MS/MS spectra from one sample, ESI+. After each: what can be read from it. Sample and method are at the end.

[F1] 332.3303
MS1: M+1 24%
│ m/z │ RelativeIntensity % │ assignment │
│ 58.066 │ 24 │ C3H8N+ │
│ 91.055 │ 58 │ C7H7+ │
│ 117.070 │ 5 │ C9H9+ │
│ 119.086 │ 81 │ C9H11+ │
│ 212.237 │ 7 │ C14H30N+ │
│ 240.268 │ 12 │ C16H34N+ (loss of C7H8) │
│ 332.330 │ 100 │ C23H42N+ (precursor) │
Call: Best ion formula, uncertain: C23H42N+. Retention 711 s. CE 40.

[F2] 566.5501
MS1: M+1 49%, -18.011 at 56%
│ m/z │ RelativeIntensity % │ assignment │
│ 53.990 │ 6 │  │
│ 67.055 │ 9 │ C5H7+ │
│ 79.055 │ 6 │ C6H7+ │
│ 81.070 │ 7 │ C6H9+ │
│ 82.066 │ 20 │ C5H8N+ │
│ 95.086 │ 7 │ C7H11+ │
│ 254.964 │ 7 │  │
│ 264.268 │ 100 │ C18H34N+ │
│ 282.279 │ 7 │ C18H36NO+ │
│ 384.431 │ 7 │  │
│ 548.538 │ 7 │ C36H70NO2+ (loss of H2O) │
Call: Level 3: Cer 18:1;O2/18:0 | C36H71NO3 | [M+H]+. Double-bond positions are not determined. Retention 710 s. CE 40.

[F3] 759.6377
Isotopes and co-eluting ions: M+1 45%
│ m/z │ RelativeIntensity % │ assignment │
│ 60.082 │ 6 │ C3H10N+ │
│ 71.074 │ 3 │  │
│ 86.097 │ 27 │ C5H12N+ │
│ 98.985 │ 4 │  │
│ 104.107 │ 3 │  │
│ 125.000 │ 22 │ C2H6O4P+ │
│ 184.073 │ 100 │ C5H15NO4P+ │
Call: Fragments are those of a sphingomyelin. Mass fits SM 38:1;O2, C43H87N2O6P, as [M+H]+. Retention 712 s. CE 40.

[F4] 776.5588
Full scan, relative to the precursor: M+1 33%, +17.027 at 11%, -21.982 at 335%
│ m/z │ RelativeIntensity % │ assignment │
│ 67.055 │ 26 │ C5H7+ │
│ 79.055 │ 22 │ C6H7+ │
│ 81.071 │ 15 │ C6H9+ │
│ 91.055 │ 29 │ C7H7+ │
│ 93.070 │ 15 │ C7H9+ │
│ 95.086 │ 11 │ C7H11+ │
│ 105.070 │ 11 │ C8H9+ │
│ 125.000 │ 13 │ C2H6O4P+ │
│ 131.085 │ 13 │ C10H11+ │
│ 184.073 │ 53 │ C5H15NO4P+ │
│ 294.313 │ 11 │  │
│ 385.273 │ 100 │  │
│ 392.291 │ 31 │ C20H43NO4P+ │
│ 635.533 │ 10 │  │
Call: The ion is C45H79NO7P+. Retention 710 s. CE 40.

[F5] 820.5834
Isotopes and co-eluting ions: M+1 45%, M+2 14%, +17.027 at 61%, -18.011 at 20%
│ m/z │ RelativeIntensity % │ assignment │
│ 57.071 │ 7 │ C4H9+ │
│ 60.082 │ 8 │ C3H10N+ │
│ 67.055 │ 16 │ C5H7+ │
│ 71.086 │ 6 │ C5H11+ │
│ 79.055 │ 12 │ C6H7+ │
│ 81.070 │ 12 │ C6H9+ │
│ 86.097 │ 37 │ C5H12N+ │
│ 91.055 │ 19 │ C7H7+ │
│ 93.070 │ 9 │ C7H9+ │
│ 95.086 │ 10 │ C7H11+ │
│ 105.071 │ 8 │ C8H9+ │
│ 125.000 │ 19 │ C2H6O4P+ │
│ 184.073 │ 100 │ C5H15NO4P+ │
│ 679.566 │ 78 │  │
Call: The ion is C47H83NO8P+. Retention 712 s. CE 40.

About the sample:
Sample origin: Mus musculus
Mass spectrometer: Thermo Q Exactive Plus Orbitrap
Method: positive ion mode, reversed phase C18
Time: 3 days post-surgery
Genotype: Fgf21 floxed control (wild type)
Material: heart
Treatment: transverse aortic constriction
Run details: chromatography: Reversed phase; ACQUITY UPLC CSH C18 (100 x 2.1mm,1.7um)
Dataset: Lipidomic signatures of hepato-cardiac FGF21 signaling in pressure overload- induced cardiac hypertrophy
